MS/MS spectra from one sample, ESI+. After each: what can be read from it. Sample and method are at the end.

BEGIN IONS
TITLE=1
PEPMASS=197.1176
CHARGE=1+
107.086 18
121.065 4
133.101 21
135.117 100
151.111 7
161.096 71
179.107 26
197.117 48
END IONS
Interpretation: [M+H]+ of C11H16O3. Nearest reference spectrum Loliolide, CC1(C)CC(O)CC2(C)OC(=O)C=C12; the fit is partial, so an isomer is as likely. (Organoheterocyclic compounds / Benzofurans). Retention 1.7 min.
Fragment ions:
107.086 C8H11+ (C3H6O3 lost)
121.065 C8H9O+ (C3H8O2 lost)
133.101 C10H13+ (CH2O2 + H2O lost)
135.117 C10H15+ (CH2O3 lost)
151.111 C10H15O+ (CH2O2 lost)
161.096 C11H13O+ (2 H2O lost)
179.107 C11H15O2+ (H2O lost)
197.117 precursor

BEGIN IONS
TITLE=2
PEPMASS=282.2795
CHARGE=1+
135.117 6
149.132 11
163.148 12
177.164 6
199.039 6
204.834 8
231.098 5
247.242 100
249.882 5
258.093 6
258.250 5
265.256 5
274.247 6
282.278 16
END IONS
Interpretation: Ion formula C18H36NO+; adduct and structure open. (p = 0.98). Retention 23.5 min.
Fragment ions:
135.117 C10H15+ (C8H21NO lost)
149.132 C11H17+ (C7H19NO lost)
247.242 C18H31+ (H2O + NH3 lost)
282.278 precursor

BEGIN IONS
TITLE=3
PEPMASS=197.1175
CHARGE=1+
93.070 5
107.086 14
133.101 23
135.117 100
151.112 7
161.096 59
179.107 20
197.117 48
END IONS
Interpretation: [M+H]+ of C11H16O3. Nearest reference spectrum Loliolide, CC1(C)CC(O)CC2(C)OC(=O)C=C12; the fit is partial, so an isomer is as likely. (Organoheterocyclic compounds > Benzofurans). Retention 2.0 min.
Fragment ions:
93.070 C7H9+ (C4H8O3 lost)
107.086 C8H11+ (C3H6O3 lost)
133.101 C10H13+ (CH2O2 + H2O lost)
135.117 C10H15+ (CH2O3 lost)
151.112 C10H15O+ (CH2O2 lost)
161.096 C11H13O+ (2 H2O lost)
179.107 C11H15O2+ (H2O lost)
197.117 precursor

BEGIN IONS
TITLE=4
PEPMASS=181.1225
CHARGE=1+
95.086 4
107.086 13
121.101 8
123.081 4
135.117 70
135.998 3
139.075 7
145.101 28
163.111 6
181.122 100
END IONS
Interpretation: Level 3: C11H16O2 | [M+H]+ | Dihydroactinidiolide or isomer | C1CCC2(C)OC(=O)C=C2C1(C)C. (Benzofurans). Retention 6.1 min.
Fragment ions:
95.086 C7H11+ (C4H6O2 lost)
107.086 C8H11+ (C3H6O2 lost)
121.101 C9H13+ (C2H4O2 lost)
123.081 C8H11O+ (C3H6O lost)
135.117 C10H15+ (CH2O2 lost)
139.075 C8H11O2+ (C3H6 lost)
145.101 C11H13+ (2 H2O lost)
163.111 C11H15O+ (H2O lost)
181.122 precursor

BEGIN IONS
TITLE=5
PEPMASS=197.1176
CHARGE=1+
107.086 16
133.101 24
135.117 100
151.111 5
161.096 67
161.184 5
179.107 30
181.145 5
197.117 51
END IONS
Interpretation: C11H16O3, [M+H]+: Loliolide or an isomer (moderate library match). CC1(C)CC(O)CC2(C)OC(=O)C=C12. Belongs to Benzofurans. Retention 1.6 min.
Fragment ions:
107.086 C8H11+ (C3H6O3 lost)
133.101 C10H13+ (CH2O2 + H2O lost)
135.117 C10H15+ (CH2O3 lost)
151.111 C10H15O+ (CH2O2 lost)
161.096 C11H13O+ (2 H2O lost)
179.107 C11H15O2+ (H2O lost)
197.117 precursor

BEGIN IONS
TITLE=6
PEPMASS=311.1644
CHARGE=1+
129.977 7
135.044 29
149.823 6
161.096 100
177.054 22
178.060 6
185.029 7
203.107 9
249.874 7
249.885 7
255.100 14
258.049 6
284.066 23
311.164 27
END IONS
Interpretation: Avobenzone, COc1ccc(C(=O)CC(=O)c2ccc(C(C)(C)C)cc2)cc1; C20H22O3, [M+H]+. No standard was run. Likely class: Linear 1,3-diarylpropanoids. (p = 0.93). Retention 22.1 min.
Fragment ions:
135.044 C8H7O2+ methylenedioxybenzyl or methoxybenzoyl
161.096 C11H13O+ (*C(=O)c1ccc(C(C)(C)C)cc1)
177.054 C10H9O3+ (*C(=O)CC(=O)c1ccc(OC)cc1)
203.107 C13H15O2+ (*C(=O)CC(=O)c1ccc(C(C)(C)C)cc1)
311.164 precursor
Possible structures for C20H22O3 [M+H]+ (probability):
Avobenzone, COc1ccc(C(=O)CC(=O)c2ccc(C(C)(C)C)cc2)cc1 (93%)
not listed (7%)

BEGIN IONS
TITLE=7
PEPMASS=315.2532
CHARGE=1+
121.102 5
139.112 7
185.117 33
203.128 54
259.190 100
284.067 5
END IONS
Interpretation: Tentative: Dibutyl sebacate (C18H34O4, [M+H]+), CCCCOC(=O)CCCCCCCCC(=O)OCCCC, or a close isomer. (Lipids and lipid-like molecules > Fatty Acyls). Retention 23.4 min.
Fragment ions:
121.102 C9H13+ (C9H22O4 lost)
139.112 C9H15O+ (C9H20O3 lost)
185.117 C10H17O3+ (C8H18O lost)
203.128 C10H19O4+ (C8H16 lost)
259.190 C14H27O4+ (C4H8 lost)

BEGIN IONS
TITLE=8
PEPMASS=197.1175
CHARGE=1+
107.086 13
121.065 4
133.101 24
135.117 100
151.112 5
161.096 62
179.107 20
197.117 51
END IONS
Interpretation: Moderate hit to Loliolide, CC1(C)CC(O)CC2(C)OC(=O)C=C12; C11H16O3 as [M+H]+. The formula is firmer than the structure. Compound class: Organoheterocyclic compounds / Benzofurans. Retention 1.9 min.
Fragment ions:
107.086 C8H11+ (C3H6O3 lost)
121.065 C8H9O+ (C3H8O2 lost)
133.101 C10H13+ (CH2O2 + H2O lost)
135.117 C10H15+ (CH2O3 lost)
151.112 C10H15O+ (CH2O2 lost)
161.096 C11H13O+ (2 H2O lost)
179.107 C11H15O2+ (H2O lost)
197.117 precursor

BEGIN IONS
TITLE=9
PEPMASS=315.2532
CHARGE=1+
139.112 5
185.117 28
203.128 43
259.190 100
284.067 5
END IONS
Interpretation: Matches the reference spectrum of Dibutyl sebacate. Formula C18H34O4, ion [M+H]+, structure C(C)CCOC(=O)CCCCCCCCC(=O)OCCCC. Retention 23.4 min.
Fragment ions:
139.112 C9H15O+ (C9H20O3 lost)
185.117 C10H17O3+ (C8H18O lost)
203.128 C10H19O4+ (C8H16 lost)
259.190 C14H27O4+ (*OC(=O)CCCCCCCCC(=O)OCCCC)

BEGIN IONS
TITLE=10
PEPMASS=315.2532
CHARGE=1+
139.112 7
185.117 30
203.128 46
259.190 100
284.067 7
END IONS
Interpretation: [M+H]+ of C18H34O4. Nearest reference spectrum Dibutyl sebacate, CCCCOC(=O)CCCCCCCCC(=O)OCCCC; the fit is partial, so an isomer is as likely. Retention 23.5 min.
Fragment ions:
139.112 C9H15O+ (C9H20O3 lost)
185.117 C10H17O3+ (C8H18O lost)
203.128 C10H19O4+ (C8H16 lost)
259.190 C14H27O4+ (C4H8 lost)

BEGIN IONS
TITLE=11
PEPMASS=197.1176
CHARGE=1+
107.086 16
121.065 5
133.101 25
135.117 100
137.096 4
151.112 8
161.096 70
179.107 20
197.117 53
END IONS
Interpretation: C11H16O3, [M+H]+: Loliolide or an isomer (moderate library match). CC1(C)CC(O)CC2(C)OC(=O)C=C12. Retention 1.8 min.
Fragment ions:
107.086 C8H11+ (C3H6O3 lost)
121.065 C8H9O+ (C3H8O2 lost)
133.101 C10H13+ (CH2O2 + H2O lost)
135.117 C10H15+ (CH2O3 lost)
137.096 C9H13O+ (C2H4O2 lost)
151.112 C10H15O+ (CH2O2 lost)
161.096 C11H13O+ (2 H2O lost)
179.107 C11H15O2+ (H2O lost)
197.117 precursor

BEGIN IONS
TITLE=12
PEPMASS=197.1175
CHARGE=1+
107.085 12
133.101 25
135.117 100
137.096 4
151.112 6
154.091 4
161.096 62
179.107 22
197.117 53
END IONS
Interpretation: Level 3: C11H16O3 | [M+H]+ | Loliolide or isomer | OC1CC(C)(C)C2=CC(=O)OC2(C)C1. Belongs to Organoheterocyclic compounds / Benzofurans. Retention 2.3 min.
Fragment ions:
107.085 C8H11+ (C3H6O3 lost)
133.101 C10H13+ (CH2O2 + H2O lost)
135.117 C10H15+ (CH2O3 lost)
137.096 C9H13O+ (C2H4O2 lost)
151.112 C10H15O+ (CH2O2 lost)
161.096 C11H13O+ (2 H2O lost)
179.107 C11H15O2+ (H2O lost)
197.117 precursor

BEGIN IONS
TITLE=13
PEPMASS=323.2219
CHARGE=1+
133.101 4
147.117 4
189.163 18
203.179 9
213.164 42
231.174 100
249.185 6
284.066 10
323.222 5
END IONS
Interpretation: Ion formula C19H31O4+; adduct and structure open. (p = 1.00). Retention 12.9 min.
Fragment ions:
133.101 C10H13+ (C9H18O4 lost)
147.117 C11H15+ (C8H16O4 lost)
189.163 C14H21+ (C5H10O4 lost)
203.179 C15H23+ (C4H8O4 lost)
213.164 C16H21+ (C3H10O4 lost)
231.174 C16H23O+ (C3H8O3 lost)
249.185 C16H25O2+ (C3H6O2 lost)
323.222 precursor

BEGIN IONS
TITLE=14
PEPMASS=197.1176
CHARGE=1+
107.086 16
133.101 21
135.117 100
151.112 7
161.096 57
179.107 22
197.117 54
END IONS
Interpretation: Level 3: C11H16O3 | [M+H]+ | Loliolide or isomer | CC1(C)CC(O)CC2(C)OC(=O)C=C12. Belongs to Benzofurans. Retention 1.8 min.
Fragment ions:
107.086 C8H11+ (C3H6O3 lost)
133.101 C10H13+ (CH2O2 + H2O lost)
135.117 C10H15+ (CH2O3 lost)
151.112 C10H15O+ (CH2O2 lost)
161.096 C11H13O+ (2 H2O lost)
179.107 C11H15O2+ (H2O lost)
197.117 precursor

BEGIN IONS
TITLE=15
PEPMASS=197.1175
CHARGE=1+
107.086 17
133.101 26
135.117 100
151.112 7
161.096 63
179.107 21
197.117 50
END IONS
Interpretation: Formula C11H16O3, ion [M+H]+. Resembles Loliolide (CC1(C)CC(O)CC2(C)OC(=O)C=C12) but not peak for peak; possibly an isomer. Compound class: Organoheterocyclic compounds / Benzofurans. Retention 1.9 min.
Fragment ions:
107.086 C8H11+ (C3H6O3 lost)
133.101 C10H13+ (CH2O2 + H2O lost)
135.117 C10H15+ (CH2O3 lost)
151.112 C10H15O+ (CH2O2 lost)
161.096 C11H13O+ (2 H2O lost)
179.107 C11H15O2+ (H2O lost)
197.117 precursor

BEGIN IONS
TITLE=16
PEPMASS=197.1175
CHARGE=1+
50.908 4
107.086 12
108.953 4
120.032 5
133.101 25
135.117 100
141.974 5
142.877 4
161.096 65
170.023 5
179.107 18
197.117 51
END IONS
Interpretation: Ion formula C11H17O3+; adduct and structure open. (p = 0.99). Retention 2.3 min.
Fragment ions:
107.086 C8H11+ (C3H6O3 lost)
133.101 C10H13+ (CH2O2 + H2O lost)
135.117 C10H15+ (CH2O3 lost)
161.096 C11H13O+ (2 H2O lost)
179.107 C11H15O2+ (H2O lost)
197.117 precursor

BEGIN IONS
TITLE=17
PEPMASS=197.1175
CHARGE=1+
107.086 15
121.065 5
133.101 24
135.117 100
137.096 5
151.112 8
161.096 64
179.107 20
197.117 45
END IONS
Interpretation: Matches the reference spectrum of Loliolide. Formula C11H16O3, ion [M+H]+, structure CC1(C)CC(O)CC2(C)OC(=O)C=C12. Belongs to Benzofurans. Retention 2.1 min.
Fragment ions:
107.086 C8H11+ (C3H6O3 lost)
121.065 C8H9O+ (C3H8O2 lost)
133.101 C10H13+ (CH2O2 + H2O lost)
135.117 C10H15+ (CH2O3 lost)
137.096 C9H13O+ (C2H4O2 lost)
151.112 C10H15O+ (CH2O2 lost)
161.096 C11H13O+ (2 H2O lost)
179.107 C11H15O2+ (H2O lost)
197.117 precursor

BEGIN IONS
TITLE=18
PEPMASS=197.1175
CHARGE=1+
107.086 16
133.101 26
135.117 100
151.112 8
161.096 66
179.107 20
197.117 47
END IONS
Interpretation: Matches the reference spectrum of Loliolide. Formula C11H16O3, ion [M+H]+, structure CC1(C)CC(O)CC2(C)OC(=O)C=C12. Retention 2.1 min.
Fragment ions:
107.086 C8H11+ (C3H6O3 lost)
133.101 C10H13+ (CH2O2 + H2O lost)
135.117 C10H15+ (CH2O3 lost)
151.112 C10H15O+ (CH2O2 lost)
161.096 C11H13O+ (2 H2O lost)
179.107 C11H15O2+ (H2O lost)
197.117 precursor

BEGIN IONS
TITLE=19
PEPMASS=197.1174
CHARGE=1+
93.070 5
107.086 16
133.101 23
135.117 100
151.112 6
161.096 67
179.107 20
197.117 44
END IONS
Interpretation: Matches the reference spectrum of Loliolide. Formula C11H16O3, ion [M+H]+, structure CC1(C)CC(O)CC2(C)OC(=O)C=C12. (Organoheterocyclic compounds > Benzofurans). Retention 2.1 min.
Fragment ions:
93.070 C7H9+ (C4H8O3 lost)
107.086 C8H11+ (C3H6O3 lost)
133.101 C10H13+ (CH2O2 + H2O lost)
135.117 C10H15+ (CH2O3 lost)
151.112 C10H15O+ (CH2O2 lost)
161.096 C11H13O+ (2 H2O lost)
179.107 C11H15O2+ (H2O lost)
197.117 precursor

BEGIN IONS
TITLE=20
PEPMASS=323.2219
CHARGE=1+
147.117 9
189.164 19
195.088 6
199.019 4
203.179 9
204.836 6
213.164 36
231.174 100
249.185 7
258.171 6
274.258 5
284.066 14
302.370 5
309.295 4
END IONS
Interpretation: Ion formula C19H31O4+; adduct and structure open. (p = 1.00). Retention 13.0 min.
Fragment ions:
147.117 C11H15+ (C8H16O4 lost)
189.164 C14H21+ (C5H10O4 lost)
203.179 C15H23+ (C4H8O4 lost)
213.164 C16H21+ (C3H10O4 lost)
231.174 C16H23O+ (C3H8O3 lost)
249.185 C16H25O2+ (C3H6O2 lost)

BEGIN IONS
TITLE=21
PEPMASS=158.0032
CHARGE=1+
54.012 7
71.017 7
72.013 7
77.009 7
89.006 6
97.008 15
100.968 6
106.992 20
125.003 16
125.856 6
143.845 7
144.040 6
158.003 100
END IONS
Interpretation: Not annotated. Retention 4.1 min.

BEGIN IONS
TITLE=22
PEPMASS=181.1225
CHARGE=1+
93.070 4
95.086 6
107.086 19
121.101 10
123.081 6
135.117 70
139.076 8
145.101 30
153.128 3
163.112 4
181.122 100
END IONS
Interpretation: [M+H]+ of C11H16O2. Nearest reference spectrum Dihydroactinidiolide, CC1(C)CCCC2(C)OC(=O)C=C12; the fit is partial, so an isomer is as likely. Compound class: Benzofurans. Retention 6.1 min.
Fragment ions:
93.070 C7H9+ (C4H8O2 lost)
95.086 C7H11+ (C4H6O2 lost)
107.086 C8H11+ (C3H6O2 lost)
121.101 C9H13+ (C2H4O2 lost)
123.081 C8H11O+ (C3H6O lost)
135.117 C10H15+ (CH2O2 lost)
139.076 C8H11O2+ (C3H6 lost)
145.101 C11H13+ (2 H2O lost)
153.128 C10H17O+ (CO lost)
163.112 C11H15O+ (H2O lost)
181.122 precursor

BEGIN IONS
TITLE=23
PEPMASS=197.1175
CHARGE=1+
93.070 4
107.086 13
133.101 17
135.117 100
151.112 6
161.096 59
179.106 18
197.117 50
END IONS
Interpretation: Level 3: C11H16O3 | [M+H]+ | Loliolide or isomer | CC1(C)CC(O)CC2(C)OC(=O)C=C12. Compound class: Benzofurans. Retention 1.8 min.
Fragment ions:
93.070 C7H9+ (C4H8O3 lost)
107.086 C8H11+ (C3H6O3 lost)
133.101 C10H13+ (CH2O2 + H2O lost)
135.117 C10H15+ (CH2O3 lost)
151.112 C10H15O+ (CH2O2 lost)
161.096 C11H13O+ (2 H2O lost)
179.106 C11H15O2+ (H2O lost)
197.117 precursor

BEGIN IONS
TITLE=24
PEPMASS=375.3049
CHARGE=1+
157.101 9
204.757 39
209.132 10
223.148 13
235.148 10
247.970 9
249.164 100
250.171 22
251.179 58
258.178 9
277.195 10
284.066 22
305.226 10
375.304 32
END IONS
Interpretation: Ion formula C28H39+; adduct and structure open. (p = 0.98). Retention 28.4 min.
Fragment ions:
157.101 C12H13+
209.132 C16H17+ (C12H22 lost)
223.148 C17H19+ (C11H20 lost)
235.148 C18H19+ (C10H20 lost)
249.164 C19H21+ (C9H18 lost)
250.171 C19H22+•
251.179 C19H23+ (C9H16 lost)
277.195 C21H25+ (C7H14 lost)
305.226 C23H29+ (C5H10 lost)
375.304 precursor

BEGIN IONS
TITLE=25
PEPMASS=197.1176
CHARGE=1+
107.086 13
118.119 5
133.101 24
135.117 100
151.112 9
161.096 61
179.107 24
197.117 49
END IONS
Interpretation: Formula C11H16O3, ion [M+H]+. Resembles Loliolide (CC1(C)CC(O)CC2(C)OC(=O)C=C12) but not peak for peak; possibly an isomer. Class: Organoheterocyclic compounds / Benzofurans. Retention 1.6 min.
Fragment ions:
107.086 C8H11+ (C3H6O3 lost)
133.101 C10H13+ (CH2O2 + H2O lost)
135.117 C10H15+ (CH2O3 lost)
151.112 C10H15O+ (CH2O2 lost)
161.096 C11H13O+ (2 H2O lost)
179.107 C11H15O2+ (H2O lost)
197.117 precursor

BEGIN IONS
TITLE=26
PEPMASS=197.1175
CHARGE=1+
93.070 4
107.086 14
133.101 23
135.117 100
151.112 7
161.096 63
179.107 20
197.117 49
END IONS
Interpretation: [M+H]+, C11H16O3, CC1(C)CC(O)CC2(C)OC(=O)C=C12, Loliolide [level 2]. Class: Organoheterocyclic compounds > Benzofurans. Retention 2.0 min.
Fragment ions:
93.070 C7H9+ (C4H8O3 lost)
107.086 C8H11+ (C3H6O3 lost)
133.101 C10H13+ (CH2O2 + H2O lost)
135.117 C10H15+ (CH2O3 lost)
151.112 C10H15O+ (CH2O2 lost)
161.096 C11H13O+ (2 H2O lost)
179.107 C11H15O2+ (H2O lost)
197.117 precursor

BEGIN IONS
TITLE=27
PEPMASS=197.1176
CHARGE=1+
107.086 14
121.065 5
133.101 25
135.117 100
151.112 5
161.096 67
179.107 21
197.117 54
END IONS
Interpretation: Level 3: C11H16O3 | [M+H]+ | Loliolide or isomer | CC1(C)CC(O)CC2(C)OC(=O)C=C12. Retention 1.7 min.
Fragment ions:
107.086 C8H11+ (C3H6O3 lost)
121.065 C8H9O+ (C3H8O2 lost)
133.101 C10H13+ (CH2O2 + H2O lost)
135.117 C10H15+ (CH2O3 lost)
151.112 C10H15O+ (CH2O2 lost)
161.096 C11H13O+ (2 H2O lost)
179.107 C11H15O2+ (H2O lost)
197.117 precursor

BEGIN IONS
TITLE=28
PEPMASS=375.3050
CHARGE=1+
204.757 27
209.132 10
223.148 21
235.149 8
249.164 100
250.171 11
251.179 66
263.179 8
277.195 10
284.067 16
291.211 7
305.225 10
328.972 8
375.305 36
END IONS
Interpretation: Ion formula C28H39+; adduct and structure open. (p = 0.98). Retention 28.4 min.
Fragment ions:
209.132 C16H17+ (C12H22 lost)
223.148 C17H19+ (C11H20 lost)
235.149 C18H19+ (C10H20 lost)
249.164 C19H21+ (C9H18 lost)
250.171 C19H22+•
251.179 C19H23+ (C9H16 lost)
263.179 C20H23+ (C8H16 lost)
277.195 C21H25+ (C7H14 lost)
291.211 C22H27+ (C6H12 lost)
375.305 precursor

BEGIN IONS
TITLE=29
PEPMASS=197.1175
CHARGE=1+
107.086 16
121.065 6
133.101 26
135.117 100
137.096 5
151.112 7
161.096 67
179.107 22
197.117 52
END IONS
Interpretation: Level 2: Loliolide | C11H16O3 | [M+H]+ | C1(=O)C=C2C(C)(C)CC(O)CC2(C)O1. Retention 2.2 min.
Fragment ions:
107.086 C8H11+ (C3H6O3 lost)
121.065 C8H9O+ (C3H8O2 lost)
133.101 C10H13+ (CH2O2 + H2O lost)
135.117 C10H15+ (CH2O3 lost)
137.096 C9H13O+ (C2H4O2 lost)
151.112 C10H15O+ (CH2O2 lost)
161.096 C11H13O+ (2 H2O lost)
179.107 C11H15O2+ (H2O lost)
197.117 precursor

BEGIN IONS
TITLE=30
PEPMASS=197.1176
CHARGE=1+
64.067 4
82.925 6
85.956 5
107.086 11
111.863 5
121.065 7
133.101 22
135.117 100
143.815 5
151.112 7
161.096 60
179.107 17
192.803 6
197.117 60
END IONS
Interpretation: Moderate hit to Loliolide, CC1(C)CC(O)CC2(C)OC(=O)C=C12; C11H16O3 as [M+H]+. The formula is firmer than the structure. Belongs to Benzofurans. Retention 1.5 min.
Fragment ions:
107.086 C8H11+ (C3H6O3 lost)
121.065 C8H9O+ (C3H8O2 lost)
133.101 C10H13+ (CH2O2 + H2O lost)
135.117 C10H15+ (CH2O3 lost)
151.112 C10H15O+ (CH2O2 lost)
161.096 C11H13O+ (2 H2O lost)
179.107 C11H15O2+ (H2O lost)
197.117 precursor

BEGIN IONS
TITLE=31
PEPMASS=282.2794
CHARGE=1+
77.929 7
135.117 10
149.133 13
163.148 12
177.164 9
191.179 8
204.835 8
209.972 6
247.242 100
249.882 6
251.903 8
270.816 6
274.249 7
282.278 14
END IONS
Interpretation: Ion formula C18H36NO+; adduct and structure open. (p = 0.97). Retention 23.4 min.
Fragment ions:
135.117 C10H15+ (C8H21NO lost)
149.133 C11H17+ (C7H19NO lost)
247.242 C18H31+ (H2O + NH3 lost)
282.278 precursor

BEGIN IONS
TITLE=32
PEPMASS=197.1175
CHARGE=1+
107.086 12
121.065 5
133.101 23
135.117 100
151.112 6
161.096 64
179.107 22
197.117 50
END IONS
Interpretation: Formula C11H16O3, ion [M+H]+. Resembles Loliolide (CC1(C)CC(O)CC2(C)OC(=O)C=C12) but not peak for peak; possibly an isomer. Retention 2.2 min.
Fragment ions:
107.086 C8H11+ (C3H6O3 lost)
121.065 C8H9O+ (C3H8O2 lost)
133.101 C10H13+ (CH2O2 + H2O lost)
135.117 C10H15+ (CH2O3 lost)
151.112 C10H15O+ (CH2O2 lost)
161.096 C11H13O+ (2 H2O lost)
179.107 C11H15O2+ (H2O lost)
197.117 precursor

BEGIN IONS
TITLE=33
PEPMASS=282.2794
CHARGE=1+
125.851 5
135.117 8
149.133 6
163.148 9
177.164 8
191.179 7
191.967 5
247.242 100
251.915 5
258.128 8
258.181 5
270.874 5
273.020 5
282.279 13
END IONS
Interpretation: Ion formula C18H36NO+; adduct and structure open. (p = 0.94). Retention 23.5 min.
Fragment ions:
135.117 C10H15+ (C8H21NO lost)
149.133 C11H17+ (C7H19NO lost)
247.242 C18H31+ (H2O + NH3 lost)
282.279 precursor

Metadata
Organism or sample type: Dunaliella tertiolecta
Mass spectrometer: LTQ Orbitrap
Run details: strain: CCAP 19-23; extract: ethyl acetate; material: microalgal culture extract
Data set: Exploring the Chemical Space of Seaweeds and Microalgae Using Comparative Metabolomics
Tags: microalgae, seaweed, comparative metabolomics, chemical diversity
Accession: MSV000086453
